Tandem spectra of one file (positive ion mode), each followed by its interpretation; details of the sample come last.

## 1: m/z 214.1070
(214.1068,21)(C10H16NO4+ (precursor)) (196.0958,3) (173.0999,5) (172.0964,100)(C8H14NO3+ (loss of C2H2O)) (154.0857,3) (151.0727,4) (102.0183,2) (95.0854,2) (86.0962,6)(C5H12N+ (loss of C5H4O4)) (85.0646,7)(C5H9O+ (loss of C5H7NO3))
(81.0697,2) (57.0701,12)(C4H9+ (loss of C6H7NO4))
Annotation: Ion formula C10H16NO4+; adduct and structure open. Confidence 1.00. Observed at 3.1 min.

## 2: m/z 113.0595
(113.0594,100)(C6H9O2+ (precursor)) (97.0647,2) (96.0805,8) (96.0079,2) (95.0854,1) (95.0490,5)(C6H7O+ (loss of H2O)) (90.9474,3) (85.0646,2) (79.0541,6) (72.9370,5)
(71.0490,5)(C4H7O+ (loss of C2H2O)) (70.0650,1) (70.0367,1) (70.0287,4) (69.0698,5)(C5H9+ (loss of CO2)) (69.0334,61)(C4H5O+ (loss of C2H4O)) (68.0495,4) (67.0542,5)(C5H7+ (loss of CH2O2)) (53.0024,1)
Annotation: Ion formula C6H9O2+; adduct and structure open. Possibly formed in the source. Confidence 1.00. Observed at 3.1 min.

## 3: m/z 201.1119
(201.1114,52)(C10H17O4+ (precursor)) (183.1018,55)(C10H15O3+ (loss of H2O)) (182.1257,10) (177.9798,11) (165.0906,100)(C10H13O2+ (loss of 2 H2O)) (160.0754,11) (159.0921,10) (157.0578,16) (149.9844,10) (147.0801,25)(C10H11O+ (loss of 3 H2O))
(145.0493,25)(C6H9O4+ (loss of C4H8)) (137.0958,42)(C9H13O+ (loss of CH2O2 + H2O)) (131.9739,13) (123.0800,11)(C8H11O+ (loss of C2H6O3)) (121.1009,23) (121.0644,9)(C8H9O+ (loss of C2H8O3)) (119.0853,28)(C9H11+ (loss of CH6O4)) (118.0860,12) (109.1009,21)(C8H13+ (loss of C2H4O4)) (102.0911,13)
(97.0646,9)(C6H9O+ (loss of C4H8O3)) (95.0853,18)(C7H11+ (loss of C3H6O4)) (93.0697,28)(C7H9+ (loss of C3H8O4)) (84.0806,10) (81.0697,16)(C6H9+ (loss of C4H8O4)) (79.0541,25)(C6H7+ (loss of C4H10O4)) (72.0807,10) (57.0701,21)(C4H9+ (loss of C6H8O4))
Annotation: Level 4: C10H17O4+. Observed at 3.2 min.

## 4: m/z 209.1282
(209.1281,100)(C11H17N2O2+ (precursor)) (192.1211,2) (191.1176,33)(C11H15N2O+ (loss of H2O)) (191.0702,2) (185.9871,4) (181.1333,1) (177.0542,2) (167.9766,3) (167.0697,2) (164.1263,3)
(163.1225,54)(C10H15N2+ (loss of CH2O2)) (162.0907,1) (157.9923,2) (153.1382,1) (151.0387,2) (149.0957,3)(C10H13O+ (loss of CH4N2O)) (145.1008,1) (137.1070,12)(C8H13N2+ (loss of C3H4O2)) (134.0959,1) (131.0852,2)
(123.0913,7)(C7H11N2+ (loss of C4H6O2)) (121.1009,1) (121.0644,1) (120.0805,1) (107.0852,2) (84.9595,1)
Annotation: Ion formula C11H17N2O2+; adduct and structure open. Confidence 0.98. Observed at 3.2 min.

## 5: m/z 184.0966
(184.0963,100)(C9H14NO3+ (precursor)) (167.1061,11) (167.0698,21)(C9H11O3+ (loss of NH3)) (166.0851,9)(C9H12NO2+ (loss of H2O)) (165.0907,7) (162.0069,4) (157.0857,5)(C8H13O3+ (loss of HCN)) (149.0958,4) (143.9964,5) (142.0861,5)(C7H12NO2+ (loss of C2H2O))
(141.0543,14)(C7H9O3+ (loss of C2H5N)) (139.0750,37)(C8H11O2+ (loss of CH3NO)) (137.0958,7) (125.0594,28)(C7H9O2+ (loss of C2H5NO)) (123.1165,6) (123.0803,5)(C8H11O+ (loss of CH3NO2)) (123.0439,4)(C7H7O2+ (loss of C2H7NO)) (121.1009,14) (121.0645,4)(C8H9O+ (loss of CH5NO2)) (102.9700,5)
(97.0646,6)(C6H9O+ (loss of C3H5NO2)) (95.0853,5)(C7H11+ (loss of C2H3NO3)) (93.0696,7)(C7H9+ (loss of C2H5NO3)) (84.9595,15) (83.0489,5)(C5H7O+ (loss of C4H7NO2)) (81.0697,14)(C6H9+ (loss of C3H5NO3)) (72.0806,4)(C4H10N+ (loss of C5H4O3)) (67.0542,5)(C5H7+ (loss of C4H7NO3))
Annotation: C9H14NO3+; most likely C9H13NO3 as [M+H]+. No structure assigned. Confidence 0.92. Observed at 3.2 min.
Possible structures for C9H13NO3 [M+H]+ (probability): 3-Aipta, CC(=O)C1=C(O)C(C(C)C)NC1=O, p=0.20; none of these, p=0.80

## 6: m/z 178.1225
(178.1221,100)(C11H16NO+ (precursor)) (161.0956,3)(C11H13O+ (loss of NH3)) (161.0592,17) (160.0749,15) (160.0385,5) (151.0750,6) (150.0908,7)(C9H12NO+ (loss of C2H4)) (138.0546,4) (137.0958,2)(C9H13O+ (loss of C2H3N)) (137.0594,4)
(136.0754,5)(C8H10NO+ (loss of C3H6)) (135.0437,2) (133.1008,6) (133.0645,7)(C9H9O+ (loss of C2H7N)) (132.0804,6)(C9H10N+ (loss of C2H6O)) (121.1008,5) (119.0853,4)(C9H11+ (loss of C2H5NO)) (119.0489,34)(C8H7O+ (loss of C3H9N)) (109.0647,3)(C7H9O+ (loss of C4H7N)) (107.0852,5)(C8H11+ (loss of C3H5NO))
(105.0696,5)(C8H9+ (loss of C3H7NO)) (95.0852,3)(C7H11+ (loss of C4H5NO)) (95.0488,4)(C6H7O+ (loss of C5H9N)) (93.0697,3)(C7H9+ (loss of C4H7NO)) (91.0540,9)(C7H7+ (loss of C4H9NO)) (88.0213,6) (81.0696,2)(C6H9+ (loss of C5H7NO)) (58.0653,14)(C3H8N+ (loss of C8H8O))
Annotation: Ion formula C11H16NO+; adduct and structure open. Confidence 0.96. Observed at 3.2 min.
Possible structures for C11H16NO [M]+ (probability): (2-formylphenyl)methyl-trimethylazanium, C[N+](C)(C)Cc1ccccc1C=O, p=0.25; trimethyl(phenacyl)azanium, C[N+](C)(C)CC(=O)c1ccccc1, p=0.04; (3-formylphenyl)methyl-trimethylazanium, C[N+](C)(C)Cc1cccc(C=O)c1, p=0.03; none of these, p=0.68

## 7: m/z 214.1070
(214.1070,21)(C10H16NO4+ (precursor)) (196.1040,5) (195.1013,24) (191.0458,4) (182.0410,3) (173.0999,4) (172.0964,100)(C8H14NO3+ (loss of C2H2O)) (167.1063,2) (154.0857,2) (149.9402,2)
(139.0746,3) (129.0908,2) (125.0595,7)(C7H9O2+ (loss of C3H7NO2)) (125.0230,12)(C6H5O3+ (loss of C4H11NO)) (118.0648,13)(C8H8N+ (loss of C2H8O4)) (102.0184,2) (97.0282,9)(C5H5O2+ (loss of C5H11NO2)) (95.0853,2) (86.0962,6)(C5H12N+ (loss of C5H4O4)) (85.0646,7)(C5H9O+ (loss of C5H7NO3))
(81.0697,2) (57.0701,11)(C4H9+ (loss of C6H7NO4))
Annotation: Ion formula C10H16NO4+; adduct and structure open. Confidence 1.00. Observed at 3.3 min.

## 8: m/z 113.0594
(113.0594,100)(C6H9O2+ (precursor)) (97.0647,2) (96.0805,9) (96.0076,3) (95.0853,1) (95.0489,4)(C6H7O+ (loss of H2O)) (90.9476,2) (85.0647,2) (79.0541,5) (72.9369,3)
(71.0490,3)(C4H7O+ (loss of C2H2O)) (70.0651,2) (70.0366,2) (70.0287,4) (69.0698,4)(C5H9+ (loss of CO2)) (69.0334,60)(C4H5O+ (loss of C2H4O)) (68.0494,3) (67.0542,6)(C5H7+ (loss of CH2O2)) (53.0023,2)
Annotation: Ion formula C6H9O2+; adduct and structure open. Confidence 1.00. Observed at 3.4 min.
Possible structures for C6H10O3 [M+H-H2O]+ (probability): (Hydroxyethyl)methacrylate, C=C(C)C(=O)OCCO, p=0.39; none of these, p=0.61

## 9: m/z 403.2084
(403.2080,100)(C21H32NaO6+ (precursor)) (385.1972,2) (264.1645,6) (263.1611,54)(C14H24NaO3+ (loss of C7H8O3)) (247.1662,1) (245.1507,3)(C14H22NaO2+ (loss of C7H10O4))
Annotation: C21H32NaO6+; most likely C21H32O6 as [M+Na]+. No structure assigned. Confidence 0.98. Observed at 3.4 min.

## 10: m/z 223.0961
(223.0969,11)(C12H15O4+ (precursor)) (206.0895,8) (205.1220,5) (205.0855,100)(C12H13O3+ (loss of H2O)) (204.1013,4) (200.9720,3) (187.0748,4) (182.9847,4) (181.0854,8)(C10H13O3+ (loss of C2H2O)) (178.1218,5)
(177.1254,4) (177.0906,43)(C11H13O2+ (loss of CH2O2)) (168.0363,4) (167.0701,10)(C9H11O3+ (loss of C3H4O)) (162.0909,5) (159.9688,16) (159.1164,4) (151.0388,5)(C8H7O3+ (loss of C4H8O)) (149.0231,8)(C8H5O3+ (loss of C4H10O)) (141.9582,11)
(139.0750,7)(C8H11O2+ (loss of C4H4O2)) (131.9740,6) (125.0595,31)(C7H9O2+ (loss of C5H6O2)) (121.0647,4) (119.0490,4) (113.9634,12) (99.0438,20)(C5H7O2+ (loss of C7H8O2)) (58.0653,5)
Annotation: C12H15O4+; most likely C12H14O4 as [M+H]+. No structure assigned. Confidence 0.91. Observed at 3.4 min.
Possible structures for C12H14O4 [M+H]+ (probability): dimecrotic acid, COc1ccc(C(C)=CC(=O)O)c(OC)c1, p=0.47; none of these, p=0.53

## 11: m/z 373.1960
(373.1956,100)(C17H29N2O7+ (precursor)) (355.1855,3)(C17H27N2O6+ (loss of H2O)) (346.2035,3) (345.2010,21)(C16H29N2O6+ (loss of CO)) (254.1569,1) (253.1540,10)(C13H21N2O3+ (loss of C4H8O4)) (246.1330,9)(C11H20NO5+ (loss of C6H9NO2)) (228.1225,5)(C11H18NO4+ (loss of C6H11NO3)) (226.1625,1) (225.1592,17)(C12H21N2O2+ (loss of C5H8O5))
(218.1382,10)(C10H20NO4+ (loss of C7H9NO3)) (207.1486,2)(C12H19N2O+ (loss of C5H10O6)) (200.1277,7)(C10H18NO3+ (loss of C7H11NO4)) (193.1382,1) (181.1695,1)(C11H21N2+ (loss of C6H8O7)) (179.1539,3)(C11H19N2+ (loss of C6H10O7)) (147.0649,2)(C6H11O4+) (146.0808,5)(C6H12NO3+) (129.0543,1)(C6H9O3+) (128.1067,2)(C7H14NO+)
(128.0703,1)(C6H10NO2+) (123.1165,1)(C9H15+) (102.0911,2)(C5H12NO+) (98.0962,2)(C6H12N+) (86.0598,2)(C4H8NO+) (84.0806,6)(C5H10N+) (84.0442,2)(C4H6NO+) (72.0807,5)(C4H10N+)
Annotation: C17H29N2O7+; most likely C17H28N2O7 as [M+H]+. No structure assigned. Confidence 0.84. Observed at 3.4 min.

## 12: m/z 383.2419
(365.2306,47)(C21H33O5+ (loss of H2O)) (365.1598,35) (347.2202,63)(C21H31O4+ (loss of 2 H2O)) (347.1533,27) (329.2101,100)(C21H29O3+ (loss of 3 H2O)) (311.1992,48)(C21H27O2+ (loss of H8O4)) (243.1375,31) (221.1161,35)(C13H17O3+ (loss of C8H18O3)) (189.1633,59)(C14H21+ (loss of C7H14O6)) (189.0907,33)(C12H13O2+ (loss of C9H22O4))
(187.1477,28)(C14H19+ (loss of C7H16O6)) (149.1321,50)(C11H17+) (147.1165,43)(C11H15+) (145.1010,30)(C11H13+) (141.0543,43)(C7H9O3+) (135.1166,26)(C10H15+) (133.1009,35) (123.0438,97)(C7H7O2+) (121.1009,71) (119.0852,37)(C9H11+)
(109.1010,58)(C8H13+) (107.0853,47)(C8H11+) (105.0697,22)(C8H9+) (95.0854,33)(C7H11+) (95.0489,32)(C6H7O+) (93.0697,26)(C7H9+) (81.0697,28)(C6H9+) (71.0491,33)(C4H7O+)
Annotation: Ion formula C21H35O6+; adduct and structure open. Likely class: Prenol lipids. Confidence 1.00. Observed at 3.4 min.

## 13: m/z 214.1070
(214.1070,21)(C10H16NO4+ (precursor)) (196.0966,2) (173.1000,4) (172.0964,100)(C8H14NO3+ (loss of C2H2O)) (169.1457,5) (154.0860,3) (149.9402,2) (144.1014,2) (129.0907,2) (102.0184,2)
(99.0438,2) (95.0852,2) (88.0755,3) (86.0962,6)(C5H12N+ (loss of C5H4O4)) (85.0646,7)(C5H9O+ (loss of C5H7NO3)) (81.0697,3) (57.0700,12)(C4H9+ (loss of C6H7NO4))
Annotation: Ion formula C10H16NO4+; adduct and structure open. Confidence 1.00. Observed at 3.5 min.

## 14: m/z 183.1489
(156.1379,13)(C9H18NO+ (loss of HCN)) (100.0754,45)(C5H10NO+ (loss of C5H9N)) (85.0646,2) (83.0489,4)(C5H7O+ (loss of C5H12N2)) (73.0839,3) (72.0807,100)(C4H10N+ (loss of C6H9NO)) (57.0700,18)(C4H9+ (loss of C6H10N2O))
Annotation: Ion formula C10H19N2O+; adduct and structure open. Confidence 1.00. Observed at 3.5 min.

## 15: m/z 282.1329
(266.1096,8) (265.1064,100)(C14H17O5+ (loss of NH3)) (245.0802,2) (222.0215,4) (221.1288,4) (219.1126,24) (203.1048,2) (169.0811,2) (168.0777,50)(C9H12O3+•) (167.0698,4)
(163.0498,11) (151.0499,3) (141.0909,2) (139.0751,7)(C8H11O2+ (loss of C6H9NO3)) (139.0387,5)(C7H7O3+ (loss of C7H13NO2)) (123.0802,2) (107.0853,2) (95.0854,4) (93.0697,2) (83.0854,2)
(81.0697,2) (69.0698,3)
Annotation: C14H20NO5+; most likely C14H16O5 as [M+NH4]+. No structure assigned. Confidence 0.94. Observed at 3.6 min.
Possible structures for C14H16O5 [M+NH4]+ (probability): COc1cc(C(C)C2OC(=O)C=C2C)oc(=O)c1C, p=0.48; Infectopyrone, COc1cc(C(C)=CC(C)=CC(=O)O)oc(=O)c1C, p=0.03; none of these, p=0.49

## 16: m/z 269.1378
(269.1378,100)(C14H21O5+ (precursor)) (251.1273,24)(C14H19O4+ (loss of H2O)) (233.1166,6)(C14H17O3+ (loss of 2 H2O)) (225.1115,42)(C12H17O4+ (loss of C2H4O)) (224.1038,22)(C12H16O4+•) (210.1203,3) (209.1167,47)(C12H17O3+ (loss of C2H4O2)) (208.1074,3) (207.1011,24)(C12H15O3+ (loss of C2H6O2)) (193.0849,4)(C11H13O3+ (loss of C3H8O2))
(192.0777,14)(C11H12O3+•) (191.1062,3)(C12H15O2+ (loss of C2H6O3)) (181.0855,20)(C10H13O3+ (loss of C4H8O2)) (179.1062,10)(C11H15O2+ (loss of C3H6O3)) (177.0903,4)(C11H13O2+ (loss of C3H8O3)) (167.0699,7)(C9H11O3+ (loss of C5H10O2)) (165.0906,15)(C10H13O2+ (loss of C4H8O3)) (149.0957,4)(C10H13O+ (loss of C4H8O4)) (147.0801,13)(C10H11O+ (loss of C4H10O4)) (141.0543,12)(C7H9O3+ (loss of C7H12O2))
(139.0751,14)(C8H11O2+ (loss of C6H10O3)) (139.0387,7)(C7H7O3+ (loss of C7H14O2)) (137.0959,4)(C9H13O+ (loss of C5H8O4)) (131.0853,3)(C10H11+ (loss of C4H10O5)) (123.0802,4)(C8H11O+ (loss of C6H10O4)) (113.0594,18)(C6H9O2+ (loss of C8H12O3)) (111.0802,10)(C7H11O+ (loss of C7H10O4)) (109.0645,4)(C7H9O+ (loss of C7H12O4))
Annotation: Ion formula C14H21O5+; adduct and structure open. Confidence 1.00. Observed at 3.6 min.

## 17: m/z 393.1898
(393.1872,8)(C21H29O7+ (precursor)) (357.1689,8)(C21H25O5+ (loss of 2 H2O)) (329.1740,14)(C20H25O4+ (loss of CH2O2 + H2O)) (311.1635,7)(C20H23O3+ (loss of CH6O4)) (283.1689,4) (249.1478,5)(C15H21O3+ (loss of C6H8O4)) (204.1460,8) (203.1427,100)(C14H19O+ (loss of C7H10O6)) (187.1115,5)(C13H15O+) (185.1323,4)(C14H17+)
(177.1271,12)(C12H17O+) (161.1322,5)(C12H17+) (159.1165,8)(C12H15+) (153.0543,5)(C8H9O3+) (151.0386,4)(C8H7O3+) (150.0264,4) (149.1322,5)(C11H17+) (149.0230,8)(C8H5O3+) (147.0801,6)(C10H11O+) (125.0594,3)
(123.0438,4)(C7H7O2+) (111.0439,13)(C6H7O2+) (109.0646,4) (109.0282,8)(C6H5O2+) (105.0697,5)(C8H9+) (99.0439,17)(C5H7O2+) (95.0490,7)(C6H7O+) (83.0490,5)(C5H7O+)
Annotation: C21H29O7+; most likely C21H28O7 as [M+H]+. No structure assigned. Confidence 0.84. Observed at 3.6 min.
Possible structures for C21H28O7 [M+H]+ (probability): Cochlearol P, CC12CCC(O)C(C)(C)C1CCC(CC(=O)c1cc(O)ccc1O)(C(=O)O)O2, p=0.08; CC12CCC3(O)C(C)(C)C4OC4C(=O)C3(C)C1CC1=C(OC(CO)CC1=O)O2, p=0.04; none of these, p=0.88

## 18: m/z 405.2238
(405.2238,100)(C21H34NaO6+ (precursor)) (388.2166,4) (387.2131,25)(C21H32NaO5+ (loss of H2O)) (359.2180,1) (341.2077,2)(C20H30NaO3+ (loss of CH2O2 + H2O)) (248.1696,5) (247.1662,54)(C14H24NaO2+ (loss of C7H10O4)) (163.0362,3)(C7H8NaO3+)
Annotation: C21H34NaO6+; most likely C21H34O6 as [M+Na]+. No structure assigned. Likely class: Prenol lipids. Confidence 0.93. Observed at 3.6 min.

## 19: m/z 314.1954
(273.0754,3) (270.1416,9) (269.1379,100)(C14H21O5+ (loss of C2H7N)) (251.1271,13)(C14H19O4+ (loss of C2H9NO)) (233.1170,3) (225.1107,13)(C12H17O4+ (loss of C4H11NO)) (224.1039,7) (209.1168,13)(C12H17O3+ (loss of C4H11NO2)) (207.1012,8) (197.1282,13)
(181.0854,4) (179.1061,2) (165.0906,4) (141.0544,4)(C7H9O3+ (loss of C9H19NO2)) (139.0750,3) (139.0388,3) (113.0595,4)(C6H9O2+) (111.0801,3) (72.0807,3)
Annotation: Ion formula C16H28NO5+; adduct and structure open. Confidence 0.96. Observed at 3.6 min.

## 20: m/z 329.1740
(329.1736,75)(C20H25O4+ (precursor)) (311.2000,58) (311.1632,43)(C20H23O3+ (loss of H2O)) (293.1894,23) (271.1323,88)(C17H19O3+ (loss of C3H6O)) (269.1529,23)(C18H21O2+ (loss of C2H4O2)) (254.1289,23)(C17H18O2+•) (253.1218,55)(C17H17O2+ (loss of C3H8O2)) (251.1425,25)(C18H19O+ (loss of C2H6O3)) (243.1375,32)(C16H19O2+ (loss of C4H6O2))
(226.1344,38)(C16H18O+•) (225.1268,40)(C16H17O+ (loss of C4H8O3)) (221.1168,28)(C13H17O3+ (loss of C7H8O)) (211.1112,32)(C15H15O+ (loss of C5H10O3)) (189.1634,100)(C14H21+ (loss of C6H4O4)) (187.1478,44)(C14H19+ (loss of C6H6O4)) (183.1161,21)(C14H15+ (loss of C6H10O4)) (159.1165,21)(C12H15+ (loss of C8H10O4)) (147.1165,55)(C11H15+ (loss of C9H10O4)) (145.1008,52)(C11H13+ (loss of C9H12O4))
(141.0543,42)(C7H9O3+ (loss of C13H16O)) (133.1009,29) (123.0437,59)(C7H7O2+) (119.0853,44)(C9H11+) (109.1010,57)(C8H13+) (105.0697,29)(C8H9+) (95.0489,48)(C6H7O+) (81.0697,22)(C6H9+)
Annotation: Ion formula C20H25O4+; adduct and structure open. Confidence 0.97. Observed at 3.7 min.

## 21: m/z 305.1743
(305.1742,16)(C18H25O4+ (precursor)) (288.1986,6) (287.1636,18)(C18H23O3+ (loss of H2O)) (274.9980,7) (269.1531,11)(C18H21O2+ (loss of 2 H2O)) (251.1428,7)(C18H19O+ (loss of 3 H2O)) (231.1371,5)(C15H19O2+ (loss of C3H6O2)) (221.1167,35)(C13H17O3+ (loss of C5H8O)) (203.1061,13)(C13H15O2+ (loss of C5H10O2)) (185.0957,8)(C13H13O+ (loss of C5H12O3))
(175.1113,6)(C12H15O+ (loss of C6H10O3)) (168.1016,6) (165.1270,8)(C11H17O+ (loss of C7H8O3)) (165.0659,4) (163.1114,6)(C11H15O+ (loss of C7H10O3)) (161.0957,5)(C11H13O+ (loss of C7H12O3)) (160.1114,8) (147.1165,23)(C11H15+ (loss of C7H10O4)) (145.1008,12)(C11H13+ (loss of C7H12O4)) (141.0544,19)(C7H9O3+ (loss of C11H16O))
(139.0387,6)(C7H7O3+ (loss of C11H18O)) (123.0438,21)(C7H7O2+ (loss of C11H18O2)) (114.0628,11) (113.0594,100)(C6H9O2+ (loss of C12H16O2)) (105.0697,10)(C8H9+) (95.0489,17)(C6H7O+) (81.0697,8)(C6H9+) (69.0334,5)(C4H5O+)
Annotation: Ion formula C18H25O4+; adduct and structure open. Confidence 1.00. Observed at 3.7 min.

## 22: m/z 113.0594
(113.0594,100)(C6H9O2+ (precursor)) (97.0647,2) (96.0806,9) (96.0080,2) (95.0854,1) (95.0489,3)(C6H7O+ (loss of H2O)) (90.9472,1) (85.0646,2) (79.0541,6) (72.9370,2)
(72.0808,1) (71.0490,3)(C4H7O+ (loss of C2H2O)) (70.0650,2) (70.0368,2) (70.0287,4) (69.0698,5)(C5H9+ (loss of CO2)) (69.0334,60)(C4H5O+ (loss of C2H4O)) (68.0494,3) (67.0542,4)(C5H7+ (loss of CH2O2)) (53.0024,2)
Annotation: Ion formula C6H9O2+; adduct and structure open. Confidence 1.00. Observed at 3.7 min.
Possible structures for C6H10O3 [M+H-H2O]+ (probability): (Hydroxyethyl)methacrylate, C=C(C)C(=O)OCCO, p=0.39; none of these, p=0.61

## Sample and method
Sample origin: Alternaria
Mass spectrometer: Q Exactive
Material: fungal culture extract
Time: 3 weeks
Extract: ethyl acetate
Method: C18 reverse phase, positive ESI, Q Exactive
Dataset: Chemical and Genetic Fungal Diversity
